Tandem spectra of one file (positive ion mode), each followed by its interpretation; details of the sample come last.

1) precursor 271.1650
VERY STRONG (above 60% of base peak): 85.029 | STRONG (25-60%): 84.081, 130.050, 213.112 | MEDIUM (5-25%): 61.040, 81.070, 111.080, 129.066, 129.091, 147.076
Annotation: The ion is C13H23N2O4+. Class: Carboxylic acids and derivatives. Estimated probability 0.97. Retention 3.0 min.
Annotated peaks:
  81.070: C6H9+
  84.081: C5H10N+
  85.029: C4H5O2+
  111.080: C7H11O+
  129.066: C5H9N2O2+
  129.091: C7H13O2+
  130.050: C5H8NO3+
  147.076: C5H11N2O3+
  213.112: C11H17O4+ (loss of C2H6N2)

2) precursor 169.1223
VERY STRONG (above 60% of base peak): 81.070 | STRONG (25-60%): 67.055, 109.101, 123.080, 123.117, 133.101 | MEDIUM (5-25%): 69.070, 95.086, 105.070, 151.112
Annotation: The ion is C10H17O2+. Estimated probability 1.00. Retention 3.0 min.
Annotated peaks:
  67.055: C5H7+
  69.070: C5H9+
  81.070: C6H9+ (loss of C4H8O2)
  95.086: C7H11+ (loss of C3H6O2)
  105.070: C8H9+ (loss of C2H8O2)
  109.101: C8H13+ (loss of C2H4O2)
  123.080: C8H11O+ (loss of C2H6O)
  123.117: C9H15+ (loss of CH2O2)
  133.101: C10H13+ (loss of 2 H2O)
  151.112: C10H15O+ (loss of H2O)

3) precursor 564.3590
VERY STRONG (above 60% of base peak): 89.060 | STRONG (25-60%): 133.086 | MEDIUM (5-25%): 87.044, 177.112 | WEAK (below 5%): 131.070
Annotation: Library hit: dodecaethylene glycol; C24H50O13; [M+NH4]+; OCCOCCOCCOCCOCCOCCOCCOCCOCCOCCOCCOCCO. Compound class: Organic oxygen compounds > Organooxygen compounds. Retention 3.0 min.
Annotated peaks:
  87.044: C4H7O2+
  89.060: C4H9O2+
  131.070: C6H11O3+
  133.086: C6H13O3+
  177.112: C8H17O4+

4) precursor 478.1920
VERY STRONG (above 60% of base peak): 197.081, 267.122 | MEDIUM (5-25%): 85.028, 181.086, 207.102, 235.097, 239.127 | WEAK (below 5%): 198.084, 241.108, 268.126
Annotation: Likely formula C20H28O12 ([M+NH4]+, ion C20H32NO12+). Estimated probability 0.95. Retention 3.0 min.
Annotated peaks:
  85.028: C4H5O2+
  181.086: C10H13O3+
  197.081: C10H13O4+
  207.102: C12H15O3+
  235.097: C13H15O4+
  239.127: C13H19O4+
  241.108: C12H17O5+
  267.122: C14H19O5+

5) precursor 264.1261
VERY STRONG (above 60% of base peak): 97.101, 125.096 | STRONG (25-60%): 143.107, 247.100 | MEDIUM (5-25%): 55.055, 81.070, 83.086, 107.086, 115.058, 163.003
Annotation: The ion is C11H22NO4S+. Class: Carboxylic acids and derivatives. Estimated probability 1.00. Retention 3.0 min.
Annotated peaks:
  55.055: C4H7+
  81.070: C6H9+
  83.086: C6H11+
  97.101: C7H13+
  107.086: C8H11+
  115.058: C6H11S+
  125.096: C8H13O+
  143.107: C8H15O2+
  247.100: C11H19O4S+ (loss of NH3)

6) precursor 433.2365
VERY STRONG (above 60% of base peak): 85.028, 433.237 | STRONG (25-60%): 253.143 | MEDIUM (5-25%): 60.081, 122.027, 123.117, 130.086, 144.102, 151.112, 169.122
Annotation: Likely formula C20H36N2O6S ([M+H]+, ion C20H37N2O6S+). Estimated probability 0.93. Retention 3.0 min.
Ranked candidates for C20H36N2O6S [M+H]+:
  CCCCCC=CC(CC(=O)OC(CC(=O)[O-])C[N+](C)(C)C)SCC(N)C(=O)O (in silico) 0.14
  CCCCCC=CC(CC(=O)OC(CCC(=O)[O-])[N+](C)(C)C)SCC(N)C(=O)O (in silico) 0.03
  not listed 0.83
Annotated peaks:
  60.081: C3H10N+
  85.028: C4H5O2+
  122.027: C3H8NO2S+
  123.117: C9H15+
  130.086: C6H12NO2+
  144.102: C7H14NO2+
  151.112: C10H15O+
  169.122: C10H17O2+
  253.143: C14H21O4+
  433.237: C20H37N2O6S+ (precursor)

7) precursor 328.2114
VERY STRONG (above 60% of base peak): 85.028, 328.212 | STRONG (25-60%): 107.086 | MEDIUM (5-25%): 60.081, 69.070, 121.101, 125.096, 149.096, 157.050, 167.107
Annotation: Fragments are those of a acylcarnitine. Mass fits CAR 10:2;O, C17H29NO5, as [M+H]+. The places of the oxygens and of any double bond are not determined. Retention 3.1 min.
Annotated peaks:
  60.081: C3H10N+
  69.070: C5H9+
  85.028: C4H5O2+
  107.086: C8H11+
  121.101: C9H13+
  125.096: C8H13O+
  149.096: C10H13O+
  157.050: C7H9O4+
  167.107: C10H15O2+
  328.212: C17H30NO5+ (precursor)

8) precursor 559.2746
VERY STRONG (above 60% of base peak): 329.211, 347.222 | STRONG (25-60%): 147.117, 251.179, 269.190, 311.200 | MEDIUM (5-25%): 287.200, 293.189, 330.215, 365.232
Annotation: Likely formula C27H42O12 ([M+H]+, ion C27H43O12+). Class: Steroids and steroid derivatives. Estimated probability 0.95. Retention 3.1 min.
Annotated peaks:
  147.117: C11H15+
  251.179: C19H23+
  269.190: C19H25O+
  287.200: C19H27O2+
  293.189: C21H25O+
  329.211: C21H29O3+
  347.222: C21H31O4+
  365.232: C21H33O5+

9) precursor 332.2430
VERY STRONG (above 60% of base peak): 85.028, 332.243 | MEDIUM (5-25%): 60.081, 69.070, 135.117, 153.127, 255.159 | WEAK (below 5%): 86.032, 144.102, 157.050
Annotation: Fragments are those of a acylcarnitine. Mass fits CAR 10:0;O, C17H33NO5, as [M+H]+. Retention 3.1 min.
Annotated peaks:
  60.081: C3H10N+
  69.070: C5H9+
  85.028: C4H5O2+
  135.117: C10H15+
  144.102: C7H14NO2+
  153.127: C10H17O+
  157.050: C7H9O4+
  255.159: C14H23O4+ (loss of C3H11NO)
  332.243: C17H34NO5+ (precursor)

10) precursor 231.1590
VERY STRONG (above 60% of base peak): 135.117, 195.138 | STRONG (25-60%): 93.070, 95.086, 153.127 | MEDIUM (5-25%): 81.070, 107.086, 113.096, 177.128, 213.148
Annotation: Likely formula C12H22O4 ([M+H]+, ion C12H23O4+). Estimated probability 0.96. Retention 3.1 min.
Annotated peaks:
  81.070: C6H9+
  93.070: C7H9+
  95.086: C7H11+
  107.086: C8H11+
  113.096: C7H13O+
  135.117: C10H15+ (loss of C2H8O4)
  153.127: C10H17O+ (loss of C2H6O3)
  177.128: C12H17O+ (loss of 3 H2O)
  195.138: C12H19O2+ (loss of 2 H2O)
  213.148: C12H21O3+ (loss of H2O)

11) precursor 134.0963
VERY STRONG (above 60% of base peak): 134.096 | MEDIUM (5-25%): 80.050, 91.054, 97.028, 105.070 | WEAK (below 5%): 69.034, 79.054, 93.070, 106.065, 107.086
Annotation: The ion is C9H12N+. May be an in-source fragment. Estimated probability 0.99. Retention 3.1 min.
Annotated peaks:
  79.054: C6H7+ (loss of C3H5N)
  80.050: C5H6N+ (loss of C4H6)
  91.054: C7H7+ (loss of C2H5N)
  93.070: C7H9+ (loss of C2H3N)
  105.070: C8H9+ (loss of CH3N)
  106.065: C7H8N+ (loss of C2H4)
  107.086: C8H11+ (loss of HCN)
  134.096: C9H12N+ (precursor)

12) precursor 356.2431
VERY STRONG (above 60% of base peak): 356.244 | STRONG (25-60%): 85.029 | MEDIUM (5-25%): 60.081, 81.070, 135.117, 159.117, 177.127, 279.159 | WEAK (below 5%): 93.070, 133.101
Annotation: Lipid: CAR 12:2;O (C19H33NO5, [M+H]+). Retention 3.1 min.
Annotated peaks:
  60.081: C3H10N+
  81.070: C6H9+
  85.029: C4H5O2+
  93.070: C7H9+
  133.101: C10H13+
  135.117: C10H15+
  159.117: C12H15+
  177.127: C12H17O+
  279.159: C16H23O4+ (loss of C3H11NO)
  356.244: C19H34NO5+ (precursor)

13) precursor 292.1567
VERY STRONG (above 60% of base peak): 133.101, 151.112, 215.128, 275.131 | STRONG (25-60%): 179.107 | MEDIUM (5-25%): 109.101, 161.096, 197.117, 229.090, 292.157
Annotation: Tentative composition C13H26NO4S+. Estimated probability 0.81. Retention 3.1 min.
Annotated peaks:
  109.101: C8H13+
  133.101: C10H13+
  151.112: C10H15O+
  161.096: C11H13O+
  179.107: C11H15O2+
  197.117: C11H17O3+ (loss of C2H9NOS)
  215.128: C11H19O4+ (loss of C2H7NS)
  229.090: C11H17O3S+ (loss of C2H9NO)
  275.131: C13H23O4S+ (loss of NH3)
  292.157: C13H26NO4S+ (precursor)

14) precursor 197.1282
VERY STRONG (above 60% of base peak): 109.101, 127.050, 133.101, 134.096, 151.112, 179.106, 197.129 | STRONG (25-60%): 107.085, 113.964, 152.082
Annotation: Likely formula C10H16N2O2 ([M+H]+, ion C10H17N2O2+). Class: Carboxylic acids and derivatives. Estimated probability 0.92. Retention 3.1 min.
Ranked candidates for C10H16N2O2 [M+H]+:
  alpha-Amino-1H-pyrrole-1-hexanoic acid, NC(CCCCn1cccc1)C(=O)O 0.35
  Amyclenomycin, NC1C=CC(CCC(N)C(=O)O)C=C1 0.11
  not listed 0.54
Annotated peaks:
  107.085: C8H11+ (loss of C2H6N2O2)
  109.101: C8H13+ (loss of C2H4N2O2)
  127.050: C5H7N2O2+ (loss of C5H10)
  134.096: C9H12N+ (loss of CH5NO2)
  197.129: C10H17N2O2+ (precursor)

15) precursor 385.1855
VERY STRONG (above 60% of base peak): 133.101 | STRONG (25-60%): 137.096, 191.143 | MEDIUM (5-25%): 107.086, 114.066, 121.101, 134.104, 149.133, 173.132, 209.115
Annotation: Likely formula C19H28O8 ([M+H]+, ion C19H29O8+). Class: Fatty Acyls. Estimated probability 0.92. Retention 3.1 min.
Ranked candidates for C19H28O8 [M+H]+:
  CC1=CC(=O)CC(C)(C)C1C=CC(C)OC1OC(C(=O)O)C(O)C(O)C1O (in silico) 0.13
  not listed 0.87
Annotated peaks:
  107.086: C8H11+
  121.101: C9H13+
  133.101: C10H13+
  137.096: C9H13O+
  149.133: C11H17+
  173.132: C13H17+
  191.143: C13H19O+

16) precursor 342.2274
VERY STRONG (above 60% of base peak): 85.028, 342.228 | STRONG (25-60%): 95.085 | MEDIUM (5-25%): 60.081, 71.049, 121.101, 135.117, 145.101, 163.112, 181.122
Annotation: Level 3: CAR 11:2;O | C18H31NO5 | [M+H]+. Retention 3.1 min.
Annotated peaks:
  60.081: C3H10N+
  71.049: C4H7O+
  85.028: C4H5O2+
  95.085: C7H11+
  121.101: C9H13+
  135.117: C10H15+
  145.101: C11H13+
  163.112: C11H15O+
  181.122: C11H17O2+
  342.228: C18H32NO5+ (precursor)

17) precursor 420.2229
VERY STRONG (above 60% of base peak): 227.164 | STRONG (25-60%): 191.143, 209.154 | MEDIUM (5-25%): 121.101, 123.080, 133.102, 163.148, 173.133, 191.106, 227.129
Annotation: The ion is C19H34NO9+. Estimated probability 0.99. Retention 3.1 min.
Annotated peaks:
  121.101: C9H13+
  123.080: C8H11O+
  133.102: C10H13+
  163.148: C12H19+
  173.133: C13H17+
  191.106: C12H15O2+
  191.143: C13H19O+
  209.154: C13H21O2+
  227.129: C15H17NO+•
  227.164: C13H23O3+

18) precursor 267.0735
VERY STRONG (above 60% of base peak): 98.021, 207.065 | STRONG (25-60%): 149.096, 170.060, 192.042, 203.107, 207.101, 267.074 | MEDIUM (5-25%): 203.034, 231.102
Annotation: Likely formula C13H12N2O3 ([M+Na]+, ion C13H12N2NaO3+). Estimated probability 0.96. Retention 3.2 min.
Ranked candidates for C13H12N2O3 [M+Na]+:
  2-[3-(1H-indol-2-yl)prop-2-enoylamino]acetic acid, O=C(O)CNC(=O)C=Cc1cc2ccccc2[nH]1 0.07
  Indolyl-3-acryloylglycine, O=C(O)CNC(=O)C=Cc1c[nH]c2ccccc12 0.06
  not listed 0.87
Annotated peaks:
  98.021: C2H5NNaO2+
  170.060: C11H8NO+ (loss of C2H4NNaO2)
  192.042: C11H7NNaO+ (loss of C2H5NO2)
  207.065: C12H10NNaO+•
  267.074: C13H12N2NaO3+ (precursor)

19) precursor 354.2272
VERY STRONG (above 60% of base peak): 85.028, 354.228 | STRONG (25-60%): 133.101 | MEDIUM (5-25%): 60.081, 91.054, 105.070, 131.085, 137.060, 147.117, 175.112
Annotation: Lipid: CAR 12:3;O (C19H31NO5, [M+H]+). Only the carbons, unsaturation and extra oxygens of the chain are known. Retention 3.2 min.
Annotated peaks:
  60.081: C3H10N+
  85.028: C4H5O2+
  91.054: C7H7+
  105.070: C8H9+
  131.085: C10H11+
  133.101: C10H13+
  137.060: C8H9O2+
  147.117: C11H15+
  175.112: C12H15O+
  354.228: C19H32NO5+ (precursor)

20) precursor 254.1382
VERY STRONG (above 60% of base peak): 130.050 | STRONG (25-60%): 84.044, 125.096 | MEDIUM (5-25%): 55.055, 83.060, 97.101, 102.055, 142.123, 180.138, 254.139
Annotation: The ion is C13H20NO4+. Class: Carboxylic acids and derivatives. Estimated probability 0.99. Retention 3.2 min.
Annotated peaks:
  55.055: C4H7+
  84.044: C4H6NO+
  97.101: C7H13+
  102.055: C4H8NO2+
  125.096: C8H13O+
  130.050: C5H8NO3+
  142.123: C8H16NO+
  180.138: C11H18NO+ (loss of C2H2O3)
  254.139: C13H20NO4+ (precursor)

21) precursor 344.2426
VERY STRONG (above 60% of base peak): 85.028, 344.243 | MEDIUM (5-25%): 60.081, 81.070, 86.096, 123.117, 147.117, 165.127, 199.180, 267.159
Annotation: CAR 11:1;O, C18H33NO5, [M+H]+; acylcarnitine by its class-specific fragments. Retention 3.2 min.
Annotated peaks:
  60.081: C3H10N+
  81.070: C6H9+
  85.028: C4H5O2+
  86.096: C5H12N+
  123.117: C9H15+
  147.117: C11H15+
  165.127: C11H17O+
  267.159: C15H23O4+ (loss of C3H11NO)
  344.243: C18H34NO5+ (precursor)

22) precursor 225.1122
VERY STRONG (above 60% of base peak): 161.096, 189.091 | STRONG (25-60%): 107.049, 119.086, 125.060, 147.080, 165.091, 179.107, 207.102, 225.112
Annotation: The ion is C12H17O4+. Estimated probability 1.00. Retention 3.2 min.
Annotated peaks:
  107.049: C7H7O+
  119.086: C9H11+
  125.060: C7H9O2+
  147.080: C10H11O+ (loss of C2H6O3)
  161.096: C11H13O+ (loss of CH2O2 + H2O)
  165.091: C10H13O2+ (loss of C2H4O2)
  179.107: C11H15O2+ (loss of CH2O2)
  189.091: C12H13O2+ (loss of 2 H2O)
  207.102: C12H15O3+ (loss of H2O)
  225.112: C12H17O4+ (precursor)

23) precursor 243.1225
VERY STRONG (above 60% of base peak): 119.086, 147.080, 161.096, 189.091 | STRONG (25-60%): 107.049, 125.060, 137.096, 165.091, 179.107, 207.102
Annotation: Likely formula C12H18O5 ([M+H]+, ion C12H19O5+). Estimated probability 0.85. Retention 3.2 min.
Annotated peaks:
  107.049: C7H7O+
  119.086: C9H11+
  125.060: C7H9O2+
  137.096: C9H13O+
  147.080: C10H11O+ (loss of C2H8O4)
  161.096: C11H13O+ (loss of CH6O4)
  165.091: C10H13O2+ (loss of C2H6O3)
  179.107: C11H15O2+ (loss of CH2O2 + H2O)
  189.091: C12H13O2+ (loss of 3 H2O)
  207.102: C12H15O3+ (loss of 2 H2O)

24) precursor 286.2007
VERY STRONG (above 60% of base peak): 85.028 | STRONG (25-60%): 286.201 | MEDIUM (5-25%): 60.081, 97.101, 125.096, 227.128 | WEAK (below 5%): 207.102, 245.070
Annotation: The ion is C15H28NO4+. Class: Fatty Acyls. Estimated probability 1.00. Retention 3.2 min.
Annotated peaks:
  60.081: C3H10N+
  85.028: C4H5O2+
  97.101: C7H13+
  125.096: C8H13O+
  227.128: C12H19O4+ (loss of C3H9N)
  286.201: C15H28NO4+ (precursor)

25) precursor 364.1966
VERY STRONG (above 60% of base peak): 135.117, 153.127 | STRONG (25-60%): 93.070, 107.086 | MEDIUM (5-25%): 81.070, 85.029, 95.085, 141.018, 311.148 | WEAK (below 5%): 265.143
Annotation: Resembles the [M+NH4]+ spectrum of 2-(hydroxymethyl)-6-(6-hydroxy-6-methyl-3-propan-2-ylcyclohex-3-en-1-yl)oxyoxane-3,4,5-triol (CC(C)C1=CCC(C)(O)C(OC2OC(CO)C(O)C(O)C2O)C1, m/z 350.2173); the precursor differs by +O -H2. That gives C16H26O8 ([M+NH4]+). Reads as CH2 oxidized to a carbonyl. The link is tentative. Retention 3.2 min.
Annotated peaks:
  81.070: C6H9+
  85.029: C4H5O2+
  93.070: C7H9+
  95.085: C7H11+
  107.086: C8H11+
  135.117: C10H15+
  141.018: C6H5O4+
  153.127: C10H17O+

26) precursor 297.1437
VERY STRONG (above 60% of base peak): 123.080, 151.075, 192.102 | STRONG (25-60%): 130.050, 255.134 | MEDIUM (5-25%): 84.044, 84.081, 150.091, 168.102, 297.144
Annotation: Tentative composition C14H21N2O5+. Class: Carboxylic acids and derivatives. Estimated probability 0.79. Retention 3.2 min.
Annotated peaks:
  84.044: C4H6NO+
  84.081: C5H10N+
  123.080: C8H11O+
  130.050: C5H8NO3+
  150.091: C9H12NO+
  151.075: C9H11O2+
  168.102: C9H14NO2+
  192.102: C11H14NO2+
  255.134: C12H19N2O4+ (loss of C2H2O)
  297.144: C14H21N2O5+ (precursor)

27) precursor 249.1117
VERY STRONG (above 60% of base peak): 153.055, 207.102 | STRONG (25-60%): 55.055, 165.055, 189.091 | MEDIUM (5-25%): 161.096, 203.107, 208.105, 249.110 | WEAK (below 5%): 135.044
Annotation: The ion is C14H17O4+. Estimated probability 1.00. Retention 3.2 min.
Annotated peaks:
  55.055: C4H7+
  135.044: C8H7O2+
  153.055: C8H9O3+ (loss of C6H8O)
  161.096: C11H13O+ (loss of C3H4O3)
  165.055: C9H9O3+ (loss of C5H8O)
  189.091: C12H13O2+ (loss of C2H4O2)
  203.107: C13H15O2+ (loss of CH2O2)
  207.102: C12H15O3+ (loss of C2H2O)
  249.110: C14H17O4+ (precursor)

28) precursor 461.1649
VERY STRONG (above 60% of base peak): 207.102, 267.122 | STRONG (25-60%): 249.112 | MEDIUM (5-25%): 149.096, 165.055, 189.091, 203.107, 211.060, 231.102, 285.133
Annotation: Likely formula C20H28O12 ([M+H]+, ion C20H29O12+). Estimated probability 0.95. Retention 3.2 min.
Annotated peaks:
  149.096: C10H13O+
  165.055: C9H9O3+
  189.091: C12H13O2+
  203.107: C13H15O2+
  207.102: C12H15O3+
  211.060: C10H11O5+
  231.102: C14H15O3+
  249.112: C14H17O4+
  267.122: C14H19O5+
  285.133: C14H21O6+

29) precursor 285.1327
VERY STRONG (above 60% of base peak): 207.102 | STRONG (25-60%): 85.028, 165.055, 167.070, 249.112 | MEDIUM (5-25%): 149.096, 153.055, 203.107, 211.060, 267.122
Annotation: The ion is C14H21O6+. Estimated probability 1.00. Retention 3.2 min.
Annotated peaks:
  85.028: C4H5O2+
  149.096: C10H13O+
  153.055: C8H9O3+
  165.055: C9H9O3+
  167.070: C9H11O3+
  203.107: C13H15O2+ (loss of CH6O4)
  207.102: C12H15O3+ (loss of C2H6O3)
  211.060: C10H11O5+ (loss of C4H10O)
  249.112: C14H17O4+ (loss of 2 H2O)
  267.122: C14H19O5+ (loss of H2O)

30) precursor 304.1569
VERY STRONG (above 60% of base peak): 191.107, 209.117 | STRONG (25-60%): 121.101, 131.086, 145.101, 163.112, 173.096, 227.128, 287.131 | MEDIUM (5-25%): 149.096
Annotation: Precursor ion composition C14H26NO4S+; no structure assigned. Retention 3.2 min.
Annotated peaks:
  121.101: C9H13+
  131.086: C10H11+
  145.101: C11H13+
  149.096: C10H13O+
  163.112: C11H15O+
  173.096: C12H13O+
  191.107: C12H15O2+
  209.117: C12H17O3+ (loss of C2H9NOS)
  227.128: C12H19O4+ (loss of C2H7NS)
  287.131: C14H23O4S+ (loss of NH3)

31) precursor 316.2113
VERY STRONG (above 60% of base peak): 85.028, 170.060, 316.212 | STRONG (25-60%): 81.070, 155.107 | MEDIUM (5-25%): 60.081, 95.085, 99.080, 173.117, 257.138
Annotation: Fragments are those of a acylcarnitine. Mass fits CAR 9:1;O, C16H29NO5, as [M+H]+. Retention 3.2 min.
Annotated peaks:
  60.081: C3H10N+
  81.070: C6H9+
  85.028: C4H5O2+
  95.085: C7H11+
  99.080: C6H11O+
  155.107: C9H15O2+
  173.117: C9H17O3+
  257.138: C13H21O5+ (loss of C3H9N)
  316.212: C16H30NO5+ (precursor)

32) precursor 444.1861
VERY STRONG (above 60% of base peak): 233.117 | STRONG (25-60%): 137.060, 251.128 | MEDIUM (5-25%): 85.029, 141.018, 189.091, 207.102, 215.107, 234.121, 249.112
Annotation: Likely formula C20H26O10 ([M+NH4]+, ion C20H30NO10+). Class: Organooxygen compounds. Estimated probability 0.97. Retention 3.2 min.
Ranked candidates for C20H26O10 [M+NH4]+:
  delta-CEHC glucuronide, Cc1cc(OC2OC(C(=O)O)C(O)C(O)C2O)cc2c1OC(C)(CCC(=O)O)CC2 0.14
  not listed 0.86
Annotated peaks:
  85.029: C4H5O2+
  137.060: C8H9O2+
  141.018: C6H5O4+
  189.091: C12H13O2+
  207.102: C12H15O3+
  215.107: C14H15O2+
  233.117: C14H17O3+
  249.112: C14H17O4+
  251.128: C14H19O4+

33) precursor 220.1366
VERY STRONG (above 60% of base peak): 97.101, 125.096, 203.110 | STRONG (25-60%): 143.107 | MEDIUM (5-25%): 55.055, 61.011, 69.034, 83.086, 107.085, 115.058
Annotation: The ion is C10H22NO2S+. Class: Lactones. Estimated probability 0.96. Retention 3.3 min.
Annotated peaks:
  55.055: C4H7+
  61.011: C2H5S+
  69.034: C4H5O+
  83.086: C6H11+
  97.101: C7H13+
  107.085: C8H11+
  115.058: C6H11S+
  125.096: C8H13O+ (loss of C2H9NOS)
  143.107: C8H15O2+ (loss of C2H7NS)
  203.110: C10H19O2S+ (loss of NH3)

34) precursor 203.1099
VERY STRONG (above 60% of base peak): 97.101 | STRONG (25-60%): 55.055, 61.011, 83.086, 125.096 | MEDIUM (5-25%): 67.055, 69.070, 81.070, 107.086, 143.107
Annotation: The ion is C10H19O2S+. Estimated probability 0.98. Retention 3.3 min.
Annotated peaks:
  55.055: C4H7+
  61.011: C2H5S+
  67.055: C5H7+
  69.070: C5H9+
  81.070: C6H9+
  83.086: C6H11+
  97.101: C7H13+
  107.086: C8H11+ (loss of C2H8O2S)
  125.096: C8H13O+ (loss of C2H6OS)
  143.107: C8H15O2+ (loss of C2H4S)

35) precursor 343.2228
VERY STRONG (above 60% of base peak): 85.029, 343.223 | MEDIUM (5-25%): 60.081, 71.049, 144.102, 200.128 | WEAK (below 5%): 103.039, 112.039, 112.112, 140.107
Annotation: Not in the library, but it fragments like CAR 8:1 offset by +57.0215 = +C2H3NO. Likely C17H30N2O5, observed as [M+H]+. The formula is firmer than the structure. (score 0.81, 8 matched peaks). Retention 3.3 min.
Annotated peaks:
  60.081: C3H10N+
  85.029: C4H5O2+
  112.039: C5H6NO2+
  144.102: C7H14NO2+
  200.128: C10H18NO3+
  343.223: C17H31N2O5+ (precursor)

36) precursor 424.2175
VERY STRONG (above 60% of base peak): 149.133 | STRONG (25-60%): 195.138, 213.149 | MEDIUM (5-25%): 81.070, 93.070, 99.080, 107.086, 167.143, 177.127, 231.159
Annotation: Likely formula C18H30O10 ([M+NH4]+, ion C18H34NO10+). Estimated probability 1.00. Retention 3.3 min.
Annotated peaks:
  81.070: C6H9+
  93.070: C7H9+
  99.080: C6H11O+
  107.086: C8H11+
  149.133: C11H17+
  167.143: C11H19O+
  177.127: C12H17O+
  195.138: C12H19O2+
  213.149: C12H21O3+
  231.159: C12H23O4+

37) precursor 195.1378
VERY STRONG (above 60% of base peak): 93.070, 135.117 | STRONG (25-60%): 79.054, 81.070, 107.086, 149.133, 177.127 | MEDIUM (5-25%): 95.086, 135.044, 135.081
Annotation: The ion is C12H19O2+. Estimated probability 1.00. Retention 3.3 min.
Annotated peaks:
  79.054: C6H7+
  81.070: C6H9+
  93.070: C7H9+
  95.086: C7H11+
  107.086: C8H11+ (loss of C4H8O2)
  135.081: C9H11O+ (loss of C3H8O)
  135.117: C10H15+ (loss of C2H4O2)
  149.133: C11H17+ (loss of CH2O2)
  177.127: C12H17O+ (loss of H2O)

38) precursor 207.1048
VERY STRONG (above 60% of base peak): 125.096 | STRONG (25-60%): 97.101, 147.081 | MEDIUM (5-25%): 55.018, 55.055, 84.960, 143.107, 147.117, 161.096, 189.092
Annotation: Likely formula C9H18O3S ([M+H]+, ion C9H19O3S+). Estimated probability 0.93. Retention 3.3 min.
Ranked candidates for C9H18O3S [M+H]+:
  C[S+]([O-])CCCCCCCC(=O)O (in silico) 0.12
  not listed 0.88
Annotated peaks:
  55.018: C3H3O+
  55.055: C4H7+
  97.101: C7H13+
  125.096: C8H13O+ (loss of CH6O2S)
  143.107: C8H15O2+ (loss of CH4OS)

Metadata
Species: Homo sapiens
Instrument: Q Exactive
Material: urine
Method: C18 RP-UHPLC, positive mode, Q Exactive
Study: IIN - Seed Urine Data
Accession: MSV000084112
